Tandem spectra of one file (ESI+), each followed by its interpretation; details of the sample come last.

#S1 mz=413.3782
395.367:999[C29H47+ loss of H2O] 159.117:800 413.379:721[precursor] 95.086:329[C7H11+] 173.132:318 161.133:316 145.101:297 69.070:296[C5H9+] 147.117:292 109.101:256[C8H13+] 135.117:253 199.148:250[C15H19+] 133.101:244 81.070:227[C6H9+]
Call: Level 3: related to the [M+H-H2O]+ ion of 7alpha-Hydroxycholesterol, CC(C)CCCC(C)C1CCC2C3C(O)C=C4CC(O)CCC4(C)C3CCC12C, with +C2H4 (+28.0313 Da). Ion formula C29H49O+. The formula is firmer than the structure. tR 9.2 min.

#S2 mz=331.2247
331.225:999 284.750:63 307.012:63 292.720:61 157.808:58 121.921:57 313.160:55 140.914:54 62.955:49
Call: No confident match or formula. tR 9.2 min.

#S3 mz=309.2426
277.217:999[C18H29O2+ loss of CH4O] 93.070:465[C7H9+] 81.070:377[C6H9+] 309.243:277[precursor] 133.101:264 121.101:255 107.086:248[C8H11+] 79.054:239[C6H7+] 95.049:219[C6H7O+] 67.055:208[C5H7+] 95.086:200[C7H11+] 119.086:199[C9H11+ loss of C10H22O3] 69.070:173[C5H9+] 91.054:167[C7H7+]
Call: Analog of FA 18:3;O; mass difference +14.0157, +CH2. That gives C19H32O3 ([M+H]+). Probably one more CH2 (methylated form or homolog); the site is not known. The link is tentative. tR 9.3 min.

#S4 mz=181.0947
181.095:999[precursor] 96.078:124[C4H11NNa+ loss of C3H3NO2] 108.005:122[C3H3NNaO2+ loss of C4H11N] 116.972:64
Call: C7H14N2NaO2+; most likely C7H14N2O2 as [M+Na]+. No structure assigned. tR 11.5 min.
Chance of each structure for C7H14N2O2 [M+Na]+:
N-(diethylcarbamoyl)acetamide, CCN(CC)C(=O)NC(C)=O: 0.28
not listed: 0.72

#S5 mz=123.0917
123.092:999[precursor] 82.065:25[C5H8N+ loss of C2H3N] 72.937:9 90.948:8
Call: Ion formula C7H11N2+; adduct and structure open. tR 11.8 min.

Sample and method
Source given for the study: environmental samples
Mass spectrometer: Q Exactive
Method: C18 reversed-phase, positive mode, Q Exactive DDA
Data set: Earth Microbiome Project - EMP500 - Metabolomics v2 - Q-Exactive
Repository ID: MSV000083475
